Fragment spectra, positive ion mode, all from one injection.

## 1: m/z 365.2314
strong (>30%): 109.1010 [C8H13+] 121.1010 123.0438 [C7H7O2+] 141.0544 [C7H9O3+] 189.1634 [C14H21+] 221.1167 [C13H17O3+] 311.1998 [C21H27O2+ (loss of 3 H2O)] 329.2104 [C21H29O3+ (loss of 2 H2O)] 347.2208 [C21H31O4+ (loss of H2O)] 365.2310 [C21H33O5+ (precursor)]
medium (5-30%): 81.0697 [C6H9+] 95.0490 [C6H7O+] 95.0854 [C7H11+] 105.0697 [C8H9+] 107.0854 [C8H11+] 119.0853 [C9H11+] 133.1010 145.1009 [C11H13+] 147.1165 187.1478 [C14H19+] 203.1062 [C13H15O2+] 207.1741 [C14H23O+] 225.1275 231.1372 [C15H19O2+] 243.1374 249.1478 [C15H21O3+] 319.0592 348.2238
What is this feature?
Composition C21H33O5+; not identified further. tR 4.6 min.

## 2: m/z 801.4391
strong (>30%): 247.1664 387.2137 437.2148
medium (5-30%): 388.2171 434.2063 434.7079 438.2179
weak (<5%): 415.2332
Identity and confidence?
Not annotated. tR 4.6 min.

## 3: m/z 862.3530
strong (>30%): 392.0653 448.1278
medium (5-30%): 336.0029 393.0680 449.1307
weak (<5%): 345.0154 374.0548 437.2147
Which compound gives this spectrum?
Unassigned. tR 4.6 min.

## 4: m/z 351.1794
strong (>30%): 71.0491 [C4H7O+] 95.0853 [C7H11+] 99.0439 [C5H7O2+] 119.0854 [C9H11+] 131.0853 [C10H11+] 133.1009 143.0853 [C11H11+] 157.1009 [C12H13+] 161.0957 [C11H13O+] 173.0958 [C12H13O+] 175.1114 [C12H15O+] 179.1063 [C11H15O2+] 185.0959 [C13H13O+] 191.1064 [C12H15O2+] 193.1218 [C12H17O2+] 195.1166 203.1064 [C13H15O2+] 211.1113 213.1270 [C15H17O+] 223.1113 [C16H15O+] 237.1269 [C17H17O+] 239.1063 [C16H15O2+] 241.1220 [C16H17O2+] 255.1375 [C17H19O2+ (loss of C2H8O4)] 265.1219 [C18H17O2+ (loss of CH10O4)] 283.1325 [C18H19O3+ (loss of CH8O3)] 301.1427 [C18H21O4+ (loss of CH6O2)] 333.1689 [C19H25O5+ (loss of H2O)]
Identity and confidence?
Composition C19H27O6+; not identified further. tR 4.7 min.

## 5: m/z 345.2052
strong (>30%): 109.1010 [C8H13+] 119.0853 [C9H11+] 123.0438 [C7H7O2+] 145.1009 [C11H13+] 147.1165 187.1478 [C14H19+] 327.1939 [C21H27O3+ (loss of H2O)] 345.2056 [C21H29O4+ (precursor)]
medium (5-30%): 81.0697 [C6H9+] 87.0439 [C4H7O2+] 93.0696 [C7H9+] 95.0490 [C6H7O+] 95.0854 [C7H11+] 105.0697 [C8H9+] 107.0853 [C8H11+] 121.1010 131.0853 [C10H11+] 133.1010 141.0544 [C7H9O3+] 157.1008 [C12H13+] 159.1166 [C12H15+] 169.0493 [C8H9O4+] 177.0906 [C11H13O2+] 201.1634 [C15H21+] 203.1055 [C13H15O2+] 223.0949 299.1995 [C20H27O2+ (loss of CH2O2)] 309.1840 [C21H25O2+ (loss of 2 H2O)]
Annotation?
Composition C21H29O4+; not identified further. tR 4.6 min.

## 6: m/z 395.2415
strong (>30%): 69.0698 [C5H9+] 81.0697 [C6H9+] 85.0282 [C4H5O2+] 93.0697 [C7H9+] 95.0489 [C6H7O+] 95.0853 [C7H11+] 105.0696 [C8H9+] 107.0854 [C8H11+] 109.1010 [C8H13+] 119.0853 [C9H11+] 121.1010 123.0438 [C7H7O2+] 133.1010 145.1009 [C11H13+] 147.1165 157.1007 [C12H13+] 159.1166 [C12H15+] 173.0956 [C12H13O+] 187.1479 [C14H19+] 201.1633 [C15H21+] 313.1792 [C20H25O3+ (loss of C2H10O3)] 327.1941 [C21H27O3+ (loss of CH8O3)] 344.1927 345.2013 359.2208 [C22H31O4+ (loss of 2 H2O)] 376.2182 377.2336 395.2425 [C22H35O6+ (precursor)]
Annotation?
Ion C22H35O6+, likely [M+H]+ of C22H34O6; structure open. Likely class: Prenol lipids. tR 4.6 min.

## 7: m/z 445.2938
strong (>30%): 409.2726 [C27H37O3+ (loss of 2 H2O)] 427.2828 [C27H39O4+ (loss of H2O)] 445.2935 [C27H41O5+ (precursor)]
medium (5-30%): 85.0646 [C5H9O+] 95.0490 [C6H7O+] 121.0645 [C8H9O+] 123.0802 [C8H11O+] 145.1009 [C11H13+] 203.1427 [C14H19O+] 219.1739 [C15H23O+] 229.1580 [C16H21O+] 287.1998 [C19H27O2+] 313.2154 [C21H29O2+] 341.2099 [C22H29O3+] 391.2620 [C27H35O2+ (loss of 3 H2O)] 410.2760 428.2869
weak (<5%): 95.0853 107.0853 109.0645 [C7H9O+] 113.0594 [C6H9O2+] 133.1010 161.0957 [C11H13O+] 173.0958 201.1635 267.1737 295.2051 [C21H27O+] 426.2706
Identity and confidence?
Composition C27H41O5+; not identified further. tR 4.7 min.

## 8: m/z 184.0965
strong (>30%): 139.0751 [C8H11O2+ (loss of CH3NO)] 141.0543 [C7H9O3+ (loss of C2H5N)] 184.0963 [C9H14NO3+ (precursor)]
medium (5-30%): 81.0697 [C6H9+] 109.1010 [C8H13+ (loss of CHNO3)] 121.1009 125.0595 [C7H9O2+ (loss of C2H5NO)] 133.1009 151.1114 157.0857 [C8H13O3+ (loss of HCN)] 166.0856 [C9H12NO2+ (loss of H2O)] 167.0699 [C9H11O3+ (loss of NH3)] 167.1062
weak (<5%): 67.0542 [C5H7+] 72.0807 [C4H10N+] 79.0541 [C6H7+] 93.0697 [C7H9+ (loss of C2H5NO3)] 97.0646 [C6H9O+ (loss of C3H5NO2)] 107.0853 [C8H11+ (loss of CH3NO3)] 121.0646 [C8H9O+ (loss of CH5NO2)] 123.0437 [C7H7O2+ (loss of C2H7NO)] 123.1166 124.0754 [C7H10NO+ (loss of C2H4O2)] 142.0492 [C6H8NO3+ (loss of C3H6)] 142.0579 142.0861 [C7H12NO2+ (loss of C2H2O)] 149.0957 165.0907
What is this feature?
Ion C9H14NO3+, likely [M+H]+ of C9H13NO3; structure open. tR 4.6 min.
Ranked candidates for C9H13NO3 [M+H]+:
  3-Aipta, CC(=O)C1=C(O)C(C(C)C)NC1=O (19%)
  other (81%)

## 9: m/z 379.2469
strong (>30%): 95.0489 [C6H7O+] 109.1010 [C8H13+] 119.0853 [C9H11+] 121.1009 123.0437 [C7H7O2+] 155.0699 [C8H11O3+] 187.1477 [C14H19+] 189.1633 [C14H21+] 311.1997 [C21H27O2+ (loss of CH8O3)] 343.2257 [C22H31O3+ (loss of 2 H2O)] 361.2364 [C22H33O4+ (loss of H2O)]
medium (5-30%): 81.0697 [C6H9+] 95.0853 [C7H11+] 107.0853 [C8H11+] 125.0594 [C7H9O2+] 127.1114 [C8H15O+] 133.1009 145.1008 [C11H13+] 147.1165 201.1633 [C15H21+] 203.1062 [C13H15O2+] 207.1739 [C14H23O+] 225.1269 235.1321 [C14H19O3+] 243.1374 263.1635 [C16H23O3+] 283.2050 [C20H27O+ (loss of C2H8O4)] 293.1893 [C21H25O+ (loss of CH10O4)]
Which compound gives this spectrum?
Composition C22H35O5+; not identified further. Likely class: Prenol lipids. tR 4.6 min.

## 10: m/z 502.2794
strong (>30%): 146.0597 [C9H8NO+] 190.0496 [C10H8NO3+] 484.2686 [C28H38NO6+ (loss of H2O)]
medium (5-30%): 95.0853 [C7H11+] 97.0646 [C6H9O+] 107.0853 [C8H11+] 109.0647 [C7H9O+] 109.1010 [C8H13+] 121.1012 133.1008 159.1166 [C12H15+] 172.0391 [C10H6NO2+] 203.1426 [C14H19O+] 257.1892 [C18H25O+] 407.2571 [C27H35O3+ (loss of CH5NO4)] 425.2680 [C27H37O4+ (loss of CH3NO3)] 443.2792 [C27H39O5+ (loss of CHNO2)] 461.2892 466.2594 [C28H36NO5+ (loss of 2 H2O)] 485.2740 502.2834 [C28H40NO7+ (precursor)]
weak (<5%): 71.0854 [C5H11+] 119.0853 [C9H11+] 123.0803 [C8H11O+] 145.1009 [C11H13+] 164.0698 [C9H10NO2+] 215.1791 [C16H23+] 243.1735 [C17H23O+]
What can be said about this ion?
Composition C28H40NO7+; not identified further. tR 4.7 min.

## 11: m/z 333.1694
strong (>30%): 81.0697 [C6H9+] 95.0490 [C6H7O+] 95.0853 [C7H11+] 119.0853 [C9H11+] 123.0438 [C7H7O2+] 133.1009 161.0957 [C11H13O+] 175.1478 [C13H19+] 179.1063 [C11H15O2+] 255.1373 [C17H19O2+ (loss of C2H6O3)] 279.2311 283.1322 [C18H19O3+ (loss of CH6O2)] 315.1952
medium (5-30%): 67.0542 [C5H7+] 99.0439 [C5H7O2+] 109.1010 [C8H13+] 121.1009 141.0544 [C7H9O3+] 155.0700 [C8H11O3+] 173.1320 [C13H17+] 237.1270 [C17H17O+ (loss of C2H8O4)] 261.2206 265.1219 [C18H17O2+ (loss of CH8O3)] 297.1483 [C19H21O3+ (loss of 2 H2O)] 297.1847 301.1425 [C18H21O4+ (loss of CH4O)] 315.1585 [C19H23O4+ (loss of H2O)] 333.1689 [C19H25O5+ (precursor)]
Annotation?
Composition C19H25O5+; not identified further. tR 4.6 min.

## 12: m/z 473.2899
strong (>30%): 69.0698 [C5H9+] 71.0491 [C4H7O+] 81.0697 [C6H9+] 83.0853 [C6H11+] 95.0854 [C7H11+] 97.0647 [C6H9O+] 107.0853 [C8H11+] 109.0646 [C7H9O+] 109.1010 [C8H13+] 111.0802 [C7H11O+] 121.1009 123.1166 [C9H15+] 133.1010 137.0595 [C8H9O2+] 189.0907 [C12H13O2+] 281.1535 [C19H21O2+] 437.2727 455.2843 473.2883 [C28H41O6+ (precursor)]
medium (5-30%): 93.0698 [C7H9+] 119.0853 [C9H11+] 129.0907 [C7H13O2+] 145.1009 [C11H13+] 173.0957 [C12H13O+] 203.1063 [C13H15O2+] 229.1221 [C15H17O2+] 367.1887 385.2006 [C23H29O5+ (loss of C5H12O)]
Identity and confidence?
Composition C28H41O6+; not identified further. tR 4.7 min.

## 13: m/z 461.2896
strong (>30%): 407.2568 [C27H35O3+ (loss of 3 H2O)] 425.2674 [C27H37O4+ (loss of 2 H2O)] 443.2776 [C27H39O5+ (loss of H2O)] 461.2902 [C27H41O6+ (precursor)]
medium (5-30%): 67.0542 [C5H7+] 85.0646 [C5H9O+] 95.0489 [C6H7O+] 95.0853 [C7H11+] 107.0853 [C8H11+] 109.0646 [C7H9O+] 113.0595 [C6H9O2+] 121.0646 [C8H9O+] 123.0802 [C8H11O+] 145.1009 [C11H13+] 159.1166 [C12H15+] 173.0958 [C12H13O+] 265.1581 283.1691 [C19H23O2+] 295.2045 [C21H27O+] 311.1997 [C21H27O2+] 313.2151 [C21H29O2+] 329.2101 [C21H29O3+] 337.2150 357.2048 [C22H29O4+] 389.2462 [C27H33O2+ (loss of H8O4)] 408.2594 426.2708 444.2811
Which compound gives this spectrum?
Composition C27H41O6+; not identified further. Likely class: Steroids and steroid derivatives. tR 4.5 min.

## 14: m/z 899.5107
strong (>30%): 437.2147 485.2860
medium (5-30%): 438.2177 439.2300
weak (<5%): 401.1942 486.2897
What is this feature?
No confident match or formula. tR 4.6 min.

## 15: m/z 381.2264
strong (>30%): 81.0698 [C6H9+] 95.0490 [C6H7O+] 95.0854 [C7H11+] 107.0853 [C8H11+] 109.1010 [C8H13+] 119.0854 [C9H11+] 123.0438 [C7H7O2+] 205.1584 [C14H21O+] 223.1687 [C14H23O2+] 309.1845 [C21H25O2+ (loss of H8O4)] 327.1947 [C21H27O3+ (loss of 3 H2O)] 345.2052 [C21H29O4+ (loss of 2 H2O)] 363.2153 [C21H31O5+ (loss of H2O)]
medium (5-30%): 121.1010 125.0958 [C8H13O+] 133.1009 141.0544 [C7H9O3+] 145.1010 [C11H13+] 147.1166 187.1479 [C14H19+] 201.0906 [C13H13O2+] 203.1426 [C14H19O+] 221.1161 [C13H17O3+] 221.1524 [C14H21O2+] 229.1220 247.1321 [C15H19O3+] 299.2001 [C20H27O2+ (loss of CH6O4)] 381.2244 [C21H33O6+ (precursor)]
Annotation?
Composition C21H33O6+; not identified further. tR 4.6 min.

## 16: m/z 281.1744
strong (>30%): 81.0697 [C6H9+] 93.0697 [C7H9+] 95.0854 [C7H11+] 107.0853 [C8H11+] 109.1010 [C8H13+] 119.0853 [C9H11+] 121.1010 133.1010 189.0906 217.1582 [C15H21O+ (loss of CH2O2 + H2O)] 245.1532 [C16H21O2+ (loss of 2 H2O)] 263.1637 [C16H23O3+ (loss of H2O)]
medium (5-30%): 67.0542 [C5H7+] 69.0698 [C5H9+] 79.0541 [C6H7+] 105.0696 [C8H9+] 139.0751 [C8H11O2+] 145.1008 [C11H13+] 147.1165 157.1007 165.0907 [C10H13O2+] 171.1162 [C13H15+] 175.1476 [C13H19+] 207.1006 [C12H15O3+ (loss of C4H10O)] 226.9505 235.1680 [C15H23O2+ (loss of CH2O2)] 240.9662 263.1275
What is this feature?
Ion C16H25O4+, likely [M+H]+ of C16H24O4; structure open. tR 4.7 min.
Ranked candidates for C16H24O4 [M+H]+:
  CC1CCCC=CC2CC(O)CC2C(O)C=CC(=O)O1 (13%)
  CC1CCC2C(C)C(=O)OC3CC4(C)CCC1C32OO4 (8%)
  CC1CCC2C(C)C(=O)CC3OC4(C)CCC1C32OO4 (5%)
  CC1CCC2C(C)C(=O)CC3OC4(C)OC32C1CC4O (4%)
  other (70%)

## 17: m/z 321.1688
strong (>30%): 121.1009 123.0438 [C7H7O2+] 163.1114 [C11H15O+] 181.1220 [C11H17O2+] 257.1530 [C17H21O2+ (loss of CH2O2 + H2O)] 267.1375 [C18H19O2+ (loss of 3 H2O)] 285.1479 [C18H21O3+ (loss of 2 H2O)] 303.1583 [C18H23O4+ (loss of H2O)] 321.1688 [C18H25O5+ (precursor)]
medium (5-30%): 81.0334 [C5H5O+] 95.0490 [C6H7O+] 119.0853 [C9H11+] 133.1009 141.0544 [C7H9O3+] 145.1009 [C11H13+] 161.0957 [C11H13O+] 164.1148 175.1114 [C12H15O+] 179.1064 [C11H15O2+] 193.1218 [C12H17O2+] 221.1324 [C17H17+] 225.1266 [C16H17O+ (loss of C2H8O4)] 239.1425 [C17H19O+ (loss of CH6O4)] 243.1375 [C16H19O2+ (loss of C2H6O3)] 249.1269 [C18H17O+ (loss of H8O4)] 268.1412 275.1635 [C17H23O3+ (loss of CH2O2)] 286.1513
What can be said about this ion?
Composition C18H25O5+; not identified further. tR 4.6 min.

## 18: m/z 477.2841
strong (>30%): 95.0490 [C6H7O+] 409.2209 [C22H33O7+ (loss of C5H8)] 423.2518 [C27H35O4+ (loss of 3 H2O)] 441.2620 [C27H37O5+ (loss of 2 H2O)] 459.2732 [C27H39O6+ (loss of H2O)] 477.2826 [C27H41O7+ (precursor)]
medium (5-30%): 85.0647 [C5H9O+] 95.0853 [C7H11+] 113.0595 [C6H9O2+] 123.0801 [C8H11O+] 133.1010 147.1166 157.0495 [C7H9O4+] 165.0544 [C9H9O3+] 165.1269 [C11H17O+] 175.1114 [C12H15O+] 193.1217 [C12H17O2+] 201.0752 [C9H13O5+] 235.1689 [C15H23O2+] 309.1844 311.1996 [C21H27O2+] 327.1948 [C21H27O3+] 335.1996 405.2413 [C27H33O3+ (loss of H8O4)] 410.2247 437.2168 442.2645 459.1993
Annotation?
Composition C27H41O7+; not identified further. tR 4.6 min.

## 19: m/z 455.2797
strong (>30%): 71.0491 [C4H7O+] 111.0802 [C7H11O+] 189.0907 [C12H13O2+] 279.1375 [C19H19O2+] 281.1531 [C19H21O2+] 437.2694 455.2762 [C28H39O5+ (precursor)]
medium (5-30%): 69.0699 [C5H9+] 81.0697 [C6H9+] 83.0854 [C6H11+] 93.0698 [C7H9+] 95.0853 [C7H11+] 97.0646 [C6H9O+] 107.0854 [C8H11+] 109.0646 [C7H9O+] 109.1011 [C8H13+] 121.1009 123.1165 [C9H15+] 129.0908 [C7H13O2+] 133.1010 137.0596 [C8H9O2+] 187.0752 [C12H11O2+] 241.1219 [C16H17O2+] 253.1219 [C17H17O2+] 307.1684 [C21H23O2+] 309.1841 [C21H25O2+] 367.1891 [C23H27O4+ (loss of C5H12O)] 419.2592
Identity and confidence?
Composition C28H39O5+; not identified further. tR 4.7 min.

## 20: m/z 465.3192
strong (>30%): 85.0646 [C5H9O+] 113.0594 [C6H9O2+] 269.1895 281.2256 299.2361 [C21H31O+] 411.2883 [C27H39O3+ (loss of 3 H2O)] 433.2189 447.3091 [C27H43O5+ (loss of H2O)] 465.3197 [C27H45O6+ (precursor)]
medium (5-30%): 67.0542 [C5H7+] 95.0853 [C7H11+] 107.0853 [C8H11+] 109.1010 [C8H13+] 133.1009 147.1165 159.0801 [C11H11O+] 171.1164 [C13H15+] 173.1322 [C13H17+] 185.1321 [C14H17+] 187.1478 [C14H19+] 251.1789 [C19H23+] 287.1998 [C19H27O2+] 297.2204 389.2677 [C24H37O4+ (loss of C3H8O2)] 393.2777 [C27H37O2+ (loss of H8O4)] 429.2983 [C27H41O4+ (loss of 2 H2O)] 434.2220 448.3127
Best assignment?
Composition C27H45O6+; not identified further. tR 4.7 min.

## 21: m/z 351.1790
strong (>30%): 121.1009 139.0387 [C7H7O3+] 153.0543 [C8H9O3+] 161.0956 [C11H13O+] 163.1114 [C11H15O+] 179.1063 [C11H15O2+] 181.1219 [C11H17O2+] 237.1268 [C17H17O+] 255.1376 [C17H19O2+ (loss of C2H8O4)] 283.1322 [C18H19O3+ (loss of CH8O3)] 301.1428 [C18H21O4+ (loss of CH6O2)] 333.0749 333.1686 [C19H25O5+ (loss of H2O)] 351.1780 [C19H27O6+ (precursor)]
medium (5-30%): 99.0439 [C5H7O2+] 101.0596 [C5H9O2+] 111.0439 [C6H7O2+] 119.0853 [C9H11+] 123.0437 [C7H7O2+] 133.1010 145.1009 [C11H13+] 171.0647 [C8H11O4+] 175.1114 [C12H15O+] 223.1106 [C16H15O+] 241.1217 [C16H17O2+] 265.1216 [C18H17O2+ (loss of CH10O4)] 273.1475 [C17H21O3+ (loss of C2H6O3)] 315.1586 [C19H23O4+ (loss of 2 H2O)]
Annotation?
Tentative composition C19H27O6+. tR 4.5 min.

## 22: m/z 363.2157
strong (>30%): 81.0697 [C6H9+] 95.0489 [C6H7O+] 95.0853 [C7H11+] 107.0853 [C8H11+] 123.0438 [C7H7O2+] 141.0543 [C7H9O3+] 201.0906 [C13H13O2+] 205.1583 [C14H21O+] 223.1687 [C14H23O2+] 309.1841 [C21H25O2+ (loss of 3 H2O)] 327.1946 [C21H27O3+ (loss of 2 H2O)] 345.2050 [C21H29O4+ (loss of H2O)] 363.2157 [C21H31O5+ (precursor)]
medium (5-30%): 109.1010 [C8H13+] 119.0853 [C9H11+] 125.0958 [C8H13O+] 185.0959 [C13H13O+] 187.1478 [C14H19+] 203.1063 [C13H15O2+] 211.1113 219.1011 [C13H15O3+] 221.1164 [C13H17O3+] 229.1218 [C15H17O2+] 235.1686 [C15H23O2+] 247.1321 [C15H19O3+] 281.1892 [C20H25O+ (loss of CH6O4)] 299.1998 [C20H27O2+ (loss of CH2O2 + H2O)] 317.2102 [C20H29O3+ (loss of CH2O2)]
What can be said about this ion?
Ion C21H31O5+, likely [M+H]+ of C21H30O5; structure open. Likely class: Prenol lipids. tR 4.7 min.
Ranked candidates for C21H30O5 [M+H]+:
  Tricycloalternarene K, CC(CCCC(C)C1=CCC2(C)OC3=C(CC12)C(=O)CCC3O)C(=O)O (8%)
  CC(CCCC(C)C1=CCC2(C)OC3=C(CC12)C(=O)C(O)CC3)C(=O)O (4%)
  CC(C=O)=CCCC(C)C1=CCC(C)(O)C1CC1=C(O)CCC(O)C1=O (3%)
  other (85%)

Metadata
Source: Alternaria
MS platform: Q Exactive
Sample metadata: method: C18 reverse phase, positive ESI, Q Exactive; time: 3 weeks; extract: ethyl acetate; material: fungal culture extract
Project: Chemical and Genetic Fungal Diversity
Repository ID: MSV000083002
